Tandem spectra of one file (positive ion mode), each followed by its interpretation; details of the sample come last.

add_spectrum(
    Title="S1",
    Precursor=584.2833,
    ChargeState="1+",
    ions=[(83.0862, 49, "C6H11+"), (89.0604, 37), (93.0704, 34), (97.0655, 55, "C6H9O+"), (97.1017, 156, "C7H13+"), (107.0860, 84, "C8H11+"), (125.0964, 208, "C8H13O+"), (135.1170, 207, "C10H15+"), (153.1274, 145, "C10H17O+"), (171.1017, 67, "C9H15O3+"), (189.1123, 153, "C9H17O4+"), (199.1329, 45, "C11H19O3+"), (217.1436, 178, "C11H21O4+"), (227.1278, 142, "C12H19O4+"), (245.1385, 30), (255.1590, 159, "C14H23O4+"), (425.2533, 124, "C23H37O7+"), (443.2642, 999, "C23H39O8+")]
)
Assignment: Ion formula C25H47NO12P+; adduct and structure open. Likely class: Glycerophospholipids. Confidence 0.99. Retention time: 425 s.

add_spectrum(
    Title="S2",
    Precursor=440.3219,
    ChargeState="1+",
    ions=[(87.0448, 40, "C4H7O2+"), (97.0654, 244, "C6H9O+"), (99.0812, 40), (101.0968, 45, "C6H13O+"), (115.0757, 999, "C6H11O2+"), (117.0914, 929, "C6H13O2+"), (131.0702, 34), (173.1172, 124, "C9H17O3+"), (175.1329, 386, "C9H19O3+"), (231.1586, 108), (233.1753, 98, "C12H25O4+")]
)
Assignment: Likely formula C21H42O8 ([M+NH4]+, ion C21H46NO8+). Confidence 0.97. Retention time: 431 s.
Structure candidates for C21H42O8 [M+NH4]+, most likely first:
- CC(O)COC(C)COC(C)COC(C)COC(C)COC(C)COCC1CO1 (in silico), p=0.13
- not listed, p=0.87

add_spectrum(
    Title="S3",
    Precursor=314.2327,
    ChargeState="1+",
    ions=[(85.0290, 999, "C4H5O2+"), (97.0653, 35), (123.0807, 65), (144.1023, 32), (153.1274, 101, "C10H17O+"), (157.0499, 69, "C7H9O4+"), (171.1384, 32), (255.1590, 263, "C14H23O4+"), (314.2331, 553, "C17H32NO4+ (precursor)")]
)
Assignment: Lipid: CAR 10:1 (C17H31NO4, [M+H]+). Retention time: 436 s.

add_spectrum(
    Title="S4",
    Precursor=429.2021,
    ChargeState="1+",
    ions=[(100.0397, 50, "C4H6NO2+"), (102.0554, 484, "C4H8NO2+"), (135.0806, 393, "C9H11O+"), (145.1010, 31), (147.0806, 57, "C10H11O+"), (161.0962, 92, "C11H13O+"), (173.0962, 335, "C12H13O+"), (234.1125, 999, "C13H16NO3+"), (401.2071, 157, "C22H29N2O5+"), (411.1917, 119, "C23H27N2O5+"), (429.2001, 155, "C23H29N2O6+ (precursor)")]
)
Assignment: Likely formula C23H28N2O6 ([M+H]+, ion C23H29N2O6+). Confidence 0.83. Retention time: 436 s.
Structure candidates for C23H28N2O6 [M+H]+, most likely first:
- CC(C)(c1ccc(OCC(O)CNC=O)cc1)c1ccc(OCC2CNC(=O)O2)cc1 (in silico), p=0.15
- not listed, p=0.85

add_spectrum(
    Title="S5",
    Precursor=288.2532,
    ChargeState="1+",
    ions=[(90.0555, 83), (93.0703, 69, "C7H9+"), (95.0860, 85, "C7H11+"), (107.0858, 144, "C8H11+"), (109.1016, 235, "C8H13+"), (113.0599, 77, "C6H9O2+"), (119.0860, 160, "C9H11+"), (120.0562, 104), (121.1016, 83, "C9H13+"), (123.1173, 87, "C9H15+"), (125.0964, 117, "C8H13O+"), (133.1013, 77, "C10H13+"), (149.1326, 999, "C11H17+"), (151.1121, 87, "C10H15O+"), (165.1642, 65), (185.1541, 74, "C11H21O2+"), (189.1639, 362, "C14H21+"), (193.1221, 164), (207.1749, 212, "C14H23O+"), (211.1340, 64), (225.1859, 104, "C14H25O2+"), (235.1692, 65)]
)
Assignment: Likely formula C16H30O3 ([M+NH4]+, ion C16H34NO3+). Confidence 0.95. Retention time: 440 s.

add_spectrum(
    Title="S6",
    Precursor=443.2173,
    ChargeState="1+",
    ions=[(100.0395, 46, "C4H6NO2+"), (116.0710, 982, "C5H10NO2+"), (123.0424, 53), (135.0807, 126, "C9H11O+"), (145.1014, 33), (147.0804, 56, "C10H11O+"), (161.0963, 134, "C11H13O+"), (173.0962, 407, "C12H13O+"), (181.0838, 31), (234.1126, 999, "C13H16NO3+"), (401.2077, 190, "C22H29N2O5+"), (425.2073, 298, "C24H29N2O5+"), (443.2173, 523, "C24H31N2O6+ (precursor)")]
)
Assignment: Ion formula C24H31N2O6+; adduct and structure open. Likely class: Benzene and substituted derivatives. Confidence 0.99. Retention time: 440 s.

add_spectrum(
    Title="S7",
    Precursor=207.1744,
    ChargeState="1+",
    ions=[(93.0704, 81, "C7H9+"), (95.0860, 68, "C7H11+"), (105.0704, 85, "C8H9+"), (107.0860, 211, "C8H11+"), (109.0653, 43, "C7H9O+"), (109.1016, 40), (119.0858, 209, "C9H11+"), (121.1014, 120, "C9H13+"), (123.0809, 32), (133.1013, 179, "C10H13+"), (147.1171, 123, "C11H15+"), (149.0967, 75, "C10H13O+"), (149.1326, 999, "C11H17+"), (151.1114, 61, "C10H15O+"), (161.1325, 46, "C12H17+"), (189.1277, 33), (189.1640, 227, "C14H21+"), (207.1744, 163, "C14H23O+ (precursor)")]
)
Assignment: Ion formula C14H23O+; adduct and structure open. Confidence 1.00. Co-elutes with S5, which gives this ion as a fragment: possibly formed in the source. Retention time: 440 s.

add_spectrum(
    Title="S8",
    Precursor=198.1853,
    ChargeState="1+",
    ions=[(81.0708, 299, "C6H9+"), (83.0862, 763, "C6H11+"), (86.0606, 120, "C4H8NO+"), (91.0548, 906, "C7H7+"), (93.0705, 142, "C7H9+"), (95.0861, 262, "C7H11+"), (97.0653, 252, "C6H9O+"), (97.1017, 565, "C7H13+"), (100.0763, 176, "C5H10NO+"), (107.0859, 336, "C8H11+"), (109.1016, 155, "C8H13+"), (111.0809, 277, "C7H11O+"), (114.0919, 167, "C6H12NO+"), (121.1015, 235, "C9H13+"), (123.1173, 106, "C9H15+"), (125.0964, 114, "C8H13O+"), (126.9559, 143), (128.1076, 150, "C7H14NO+"), (135.1171, 125, "C10H15+"), (163.1484, 999, "C12H19+"), (181.1589, 570, "C12H21O+"), (198.1852, 963, "C12H24NO+ (precursor)")]
)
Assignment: Ion formula C12H24NO+; adduct and structure open. Confidence 1.00. Retention time: 442 s.

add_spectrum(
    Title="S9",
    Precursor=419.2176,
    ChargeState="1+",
    ions=[(107.0496, 31), (135.0806, 379, "C9H11O+"), (147.0805, 39), (161.0962, 55, "C11H13O+"), (173.0962, 178, "C12H13O+"), (209.1174, 265, "C12H17O3+"), (234.1125, 999, "C13H16NO3+")]
)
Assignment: Likely formula C22H27NO6 ([M+NH4]+, ion C22H31N2O6+). Likely class: Benzene and substituted derivatives. Confidence 0.99. Retention time: 443 s.
Structure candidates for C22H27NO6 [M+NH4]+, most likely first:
- CC(C)(c1ccc(OCC(O)CO)cc1)c1ccc(OCC2CNC(=O)O2)cc1 (in silico), p=0.19
- not listed, p=0.81

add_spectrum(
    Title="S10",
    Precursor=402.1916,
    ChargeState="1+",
    ions=[(107.0497, 101, "C7H7O+"), (113.0603, 36), (123.0806, 52), (130.0503, 41, "C5H8NO3+"), (135.0807, 999, "C9H11O+"), (161.0959, 51, "C11H13O+"), (173.0965, 93, "C12H13O+"), (174.0763, 79, "C7H12NO4+"), (209.1171, 94, "C12H17O3+"), (234.1126, 335, "C13H16NO3+"), (268.1186, 48, "C13H18NO5+"), (308.1501, 68, "C16H22NO5+")]
)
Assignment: Best ion formula, uncertain: C22H28NO6+. Confidence 0.60. Retention time: 443 s.

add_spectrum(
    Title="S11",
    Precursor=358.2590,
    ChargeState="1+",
    ions=[(79.0548, 26, "C6H7+"), (81.0705, 508, "C6H9+"), (85.0291, 121, "C4H5O2+"), (93.0704, 26, "C7H9+"), (95.0861, 557, "C7H11+"), (97.0655, 47, "C6H9O+"), (107.0861, 26, "C8H11+"), (109.0652, 44, "C7H9O+"), (109.1017, 34, "C8H13+"), (111.0810, 53, "C7H11O+"), (123.0808, 141), (137.0964, 28, "C9H13O+"), (137.1326, 467, "C10H17+"), (139.0758, 34, "C8H11O2+"), (144.1024, 49, "C7H14NO2+"), (145.0498, 38, "C6H9O4+"), (153.0912, 29, "C9H13O2+"), (155.1431, 260, "C10H19O+"), (299.1846, 85), (305.1757, 38), (323.1854, 58), (358.2590, 999, "C19H36NO5+ (precursor)")]
)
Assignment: Ion formula C19H36NO5+; adduct and structure open. Confidence 0.98. Retention time: 445 s.

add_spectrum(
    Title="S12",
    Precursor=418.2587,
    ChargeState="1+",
    ions=[(75.0447, 61, "C3H7O2+"), (93.0706, 54, "C7H9+"), (95.0497, 54, "C6H7O+"), (95.0860, 66, "C7H11+"), (97.0654, 137, "C6H9O+"), (99.0446, 109, "C5H7O2+"), (99.0810, 54, "C6H11O+"), (109.0650, 60, "C7H9O+"), (111.0811, 61, "C7H11O+"), (115.0755, 58, "C6H11O2+"), (123.0808, 247), (135.0807, 999, "C9H11O+"), (137.0962, 51, "C9H13O+"), (153.0914, 79, "C9H13O2+"), (161.0962, 132, "C11H13O+"), (173.0958, 173, "C12H13O+"), (191.1074, 52, "C12H15O2+"), (208.1334, 73, "C12H18NO2+"), (209.1175, 333, "C12H17O3+"), (251.1635, 153), (376.2116, 453, "C21H30NO5+"), (418.2600, 765, "C24H36NO5+ (precursor)")]
)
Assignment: Likely formula C24H35NO5 ([M+H]+, ion C24H36NO5+). Confidence 0.93. Retention time: 445 s.
Structure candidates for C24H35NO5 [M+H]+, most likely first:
- CC(C)OCC(O)COc1ccc(C(C)(C)c2ccc(OCC(O)CN)cc2)cc1 (in silico), p=0.14
- not listed, p=0.86

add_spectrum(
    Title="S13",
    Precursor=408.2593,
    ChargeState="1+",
    ions=[(79.0547, 126, "C6H7+"), (81.0705, 150, "C6H9+"), (85.0655, 135, "C5H9O+"), (91.0551, 89, "C7H7+"), (93.0705, 134, "C7H9+"), (95.0496, 181, "C6H7O+"), (95.0862, 273, "C7H11+"), (97.0652, 999, "C6H9O+"), (99.0445, 812, "C5H7O2+"), (99.0807, 119, "C6H11O+"), (101.0602, 487, "C5H9O2+"), (107.0857, 104, "C8H11+"), (109.0653, 113, "C7H9O+"), (111.0807, 489, "C7H11O+"), (113.0598, 523, "C6H9O2+"), (115.0758, 254, "C6H11O2+"), (123.0808, 523), (137.0960, 119, "C9H13O+"), (141.0910, 130, "C8H13O2+"), (241.1435, 88), (278.1974, 144, "C13H28NO5+"), (408.2556, 444, "C19H38NO8+ (precursor)")]
)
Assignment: Likely formula C19H34O8 ([M+NH4]+, ion C19H38NO8+). Confidence 0.92. Retention time: 447 s.

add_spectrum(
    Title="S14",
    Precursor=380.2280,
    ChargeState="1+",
    ions=[(79.0548, 107, "C6H7+"), (83.0497, 116, "C5H7O+"), (85.0655, 90, "C5H9O+"), (89.0604, 61, "C4H9O2+"), (93.0704, 144, "C7H9+"), (95.0497, 109, "C6H7O+"), (95.0858, 178, "C7H11+"), (97.0653, 999, "C6H9O+"), (99.0446, 626, "C5H7O2+"), (99.0809, 66, "C6H11O+"), (101.0602, 660, "C5H9O2+"), (109.1017, 66, "C8H13+"), (111.0808, 428, "C7H11O+"), (113.0601, 673, "C6H9O2+"), (115.0759, 183, "C6H11O2+"), (119.0857, 84, "C9H11+"), (121.1015, 106, "C9H13+"), (123.0807, 360), (137.0965, 101, "C9H13O+"), (141.0910, 83, "C8H13O2+"), (171.1021, 157, "C9H15O3+"), (213.1489, 195, "C12H21O3+")]
)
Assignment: Likely formula C17H30O8 ([M+NH4]+, ion C17H34NO8+). Confidence 0.92. Retention time: 448 s.

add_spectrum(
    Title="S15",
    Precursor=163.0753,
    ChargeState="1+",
    ions=[(95.0497, 44, "C6H7O+"), (105.0339, 999, "C7H5O+"), (145.1013, 104), (163.0754, 237, "C10H11O2+ (precursor)")]
)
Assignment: Ion formula C10H11O2+; adduct and structure open. Confidence 1.00. Retention time: 452 s.

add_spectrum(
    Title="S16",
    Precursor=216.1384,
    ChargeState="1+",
    ions=[(92.9500, 14), (117.0702, 150, "C9H9+"), (129.0701, 107, "C10H9+"), (157.1012, 369, "C12H13+"), (159.1169, 125, "C12H15+"), (160.0758, 22, "C10H10NO+"), (174.0916, 26, "C11H12NO+"), (216.1384, 999, "C14H18NO+ (precursor)")]
)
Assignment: Ion formula C14H18NO+; adduct and structure open. Confidence 0.99. Retention time: 453 s.

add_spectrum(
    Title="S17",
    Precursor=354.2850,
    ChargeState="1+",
    ions=[(75.0448, 49, "C3H7O2+"), (85.0655, 154, "C5H9O+"), (87.0447, 43, "C4H7O2+"), (87.0810, 869, "C5H11O+"), (89.0605, 36), (101.0968, 55, "C6H13O+"), (103.0758, 87, "C5H11O2+"), (115.0756, 95, "C6H11O2+"), (117.0913, 371, "C6H13O2+"), (127.1120, 68, "C8H15O+"), (129.1275, 88, "C8H17O+"), (143.1068, 135, "C8H15O2+"), (145.1224, 999, "C8H17O2+"), (173.1539, 31), (175.1332, 72, "C9H19O3+"), (203.1643, 425), (221.1752, 86, "C11H25O4+"), (261.2060, 172, "C14H29O4+"), (279.2168, 33), (337.2585, 622, "C17H37O6+")]
)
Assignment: Likely formula C17H36O6 ([M+NH4]+, ion C17H40NO6+). Likely class: Organooxygen compounds. Confidence 0.98. Retention time: 453 s.
Structure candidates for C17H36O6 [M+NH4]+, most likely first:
- CCOCC(C)OCC(C)OCC(C)OCC(C)OCC(C)O, p=0.10
- not listed, p=0.90

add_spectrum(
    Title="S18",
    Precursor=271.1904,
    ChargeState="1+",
    ions=[(83.0861, 187, "C6H11+"), (95.0861, 210, "C7H11+"), (97.0651, 101, "C6H9O+"), (101.0602, 118), (107.0859, 214, "C8H11+"), (109.1016, 838, "C8H13+"), (115.0757, 201), (119.0858, 240, "C9H11+"), (121.1014, 166, "C9H13+"), (125.0965, 103, "C8H13O+"), (125.1324, 94, "C9H17+"), (133.1015, 120, "C10H13+"), (137.0960, 157, "C9H13O+"), (149.1325, 999, "C11H17+"), (159.1167, 110, "C12H15+"), (175.1488, 96, "C13H19+"), (189.1640, 311, "C14H21+"), (195.1375, 136), (213.1486, 103), (217.1589, 249, "C15H21O+"), (235.1688, 176), (253.1794, 225)]
)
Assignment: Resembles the [M+H]+ spectrum of Verrucarol (CC1=CC2OC3CC(O)C(C)(C2(CO)CC1)C31CO1, m/z 267.1591); the precursor differs by +H4. Likely C15H26O4, observed as [M+H]+. Treat the relationship as a lead only. Retention time: 459 s.

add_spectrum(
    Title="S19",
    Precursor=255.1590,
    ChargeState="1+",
    ions=[(81.0706, 104, "C6H9+"), (83.0497, 118, "C5H7O+"), (93.0705, 122, "C7H9+"), (95.0859, 190, "C7H11+"), (97.0654, 175, "C6H9O+"), (107.0861, 106, "C8H11+"), (119.0859, 323, "C9H11+"), (121.1014, 160, "C9H13+"), (123.0807, 165), (125.0965, 98, "C8H13O+"), (135.0808, 188, "C9H11O+"), (137.0964, 105, "C9H13O+"), (139.0753, 100, "C8H11O2+"), (159.1171, 160, "C12H15+"), (164.0796, 104), (173.1326, 160, "C13H17+"), (183.1168, 190, "C14H15+"), (201.1274, 382, "C14H17O+"), (209.1544, 108), (219.1380, 999, "C14H19O2+"), (237.1479, 251), (255.1615, 178, "C14H23O4+ (precursor)")]
)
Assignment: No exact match. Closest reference: FA 18:2;O3 ([M+H-H2O]+ 311.2217), shifted by -56.0626 (-C4H8). That gives C14H23O4+. The scaffold is a hypothesis. Retention time: 460 s.

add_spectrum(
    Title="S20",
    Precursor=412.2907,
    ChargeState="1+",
    ions=[(87.0446, 999, "C4H7O2+"), (89.0604, 41, "C4H9O2+"), (95.0491, 38), (95.0859, 39), (97.0653, 48, "C6H9O+"), (99.0448, 54, "C5H7O2+"), (115.0759, 55, "C6H11O2+"), (117.0910, 181, "C6H13O2+"), (123.0809, 93), (129.0913, 47, "C7H13O2+"), (135.0802, 37), (145.0859, 59, "C7H13O3+"), (175.1327, 76, "C9H19O3+"), (183.1393, 38), (184.0736, 42), (315.2966, 42), (354.1962, 74), (371.1257, 72)]
)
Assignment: Likely formula C19H38O8 ([M+NH4]+, ion C19H42NO8+). Confidence 0.91. Retention time: 464 s.
Structure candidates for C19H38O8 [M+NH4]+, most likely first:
- CC(O)COC(C)COC(C)COC(C)COC(C)COC(C)COC=O (in silico), p=0.14
- CC(COC(C)COC(C)COC(C)COC(C)COC(C)CO)OC=O (in silico), p=0.06
- not listed, p=0.80

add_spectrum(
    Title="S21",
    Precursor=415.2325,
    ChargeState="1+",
    ions=[(79.0549, 99, "C6H7+"), (81.0705, 70, "C6H9+"), (83.0861, 212, "C6H11+"), (89.0601, 49, "C4H9O2+"), (93.0705, 65, "C7H9+"), (95.0862, 32), (97.0653, 33), (97.1017, 759, "C7H13+"), (107.0859, 251, "C8H11+"), (111.0808, 44, "C7H11O+"), (117.0705, 35), (123.0423, 68), (125.0963, 999, "C8H13O+"), (135.0807, 103, "C9H11O+"), (143.1068, 60, "C8H15O2+"), (153.0911, 79, "C9H13O2+"), (171.1017, 264, "C9H15O3+"), (189.1122, 546, "C9H17O4+"), (227.1276, 512, "C12H19O4+"), (245.1388, 43, "C12H21O5+"), (397.2255, 119), (415.2348, 427, "C21H35O8+ (precursor)")]
)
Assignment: Ion formula C21H35O8+; adduct and structure open. Confidence 0.94. Retention time: 469 s.

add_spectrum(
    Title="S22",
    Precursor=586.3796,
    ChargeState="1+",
    ions=[(87.0448, 36), (89.0603, 210, "C4H9O2+"), (97.0657, 35), (107.0860, 35), (133.0860, 97, "C6H13O3+"), (135.1175, 52, "C10H15+"), (225.1489, 36), (243.1591, 999, "C13H23O4+"), (287.1855, 142, "C15H27O5+"), (331.2130, 87), (375.2387, 49), (551.3394, 48)]
)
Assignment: Likely formula C27H52O12 ([M+NH4]+, ion C27H56NO12+). Confidence 0.94. Retention time: 470 s.
Structure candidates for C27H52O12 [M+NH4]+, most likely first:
- O=C(CCCCCCCCCC(=O)OCCOCCOCCOCCO)OCCOCCOCCOCCO (in silico), p=0.15
- not listed, p=0.85

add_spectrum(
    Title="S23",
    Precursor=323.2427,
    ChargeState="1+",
    ions=[(85.1018, 404, "C6H13+"), (89.0603, 999, "C4H9O2+"), (95.0863, 91, "C7H11+"), (107.0859, 64, "C8H11+"), (109.0652, 66, "C7H9O+"), (109.1019, 61, "C8H13+"), (119.0862, 62, "C9H11+"), (121.1017, 61, "C9H13+"), (123.0442, 57, "C7H7O2+"), (123.0809, 147), (133.0861, 302, "C6H13O3+"), (135.0806, 88, "C9H11O+"), (139.0758, 62, "C8H11O2+"), (153.0911, 61, "C9H13O2+"), (165.0914, 60, "C10H13O2+"), (169.0860, 62, "C9H13O3+"), (177.0907, 57), (195.1015, 91), (235.1306, 62), (245.1195, 116), (287.1649, 90), (305.1738, 189)]
)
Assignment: Likely formula C16H34O6 ([M+H]+, ion C16H35O6+). Confidence 0.92. Retention time: 472 s.

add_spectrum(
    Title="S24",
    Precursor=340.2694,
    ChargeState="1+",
    ions=[(85.1018, 369, "C6H13+"), (89.0603, 999, "C4H9O2+"), (123.0807, 37), (129.1278, 46, "C8H17O+"), (133.0860, 453, "C6H13O3+"), (137.0236, 39), (173.1537, 105, "C10H21O2+"), (177.1121, 93, "C8H17O4+"), (217.1800, 30), (221.1178, 70), (239.1490, 177, "C10H23O6+"), (263.1271, 76), (305.1751, 44), (323.2428, 337, "C16H35O6+")]
)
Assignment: Likely formula C16H34O6 ([M+NH4]+, ion C16H38NO6+). Confidence 0.97. Retention time: 473 s.
Structure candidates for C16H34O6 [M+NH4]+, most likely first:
- 2-[2-[2-[2-(2-hexoxyethoxy)ethoxy]ethoxy]ethoxy]ethanol, CCCCCCOCCOCCOCCOCCOCCO, p=0.30
- CC(C)CCCOCCOCCOCCOCCOCCO, p=0.12
- CCC(C)CCOCCOCCOCCOCCOCCO, p=0.11
- not listed, p=0.47

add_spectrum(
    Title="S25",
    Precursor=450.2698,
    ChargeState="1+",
    ions=[(81.0707, 31), (83.0862, 74, "C6H11+"), (97.1017, 332, "C7H13+"), (107.0859, 95, "C8H11+"), (125.0963, 432, "C8H13O+"), (135.0806, 54, "C9H11O+"), (143.1070, 31), (153.0909, 51, "C9H13O2+"), (171.1016, 176, "C9H15O3+"), (189.1122, 373, "C9H17O4+"), (227.1277, 999, "C12H19O4+"), (245.1383, 399, "C12H21O5+"), (397.2224, 172, "C21H33O7+"), (415.2327, 585, "C21H35O8+")]
)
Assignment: Best ion formula, uncertain: C21H40NO9+. Retention time: 477 s.

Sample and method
MS platform: Q Exactive
Sample: run type: blank
Dataset: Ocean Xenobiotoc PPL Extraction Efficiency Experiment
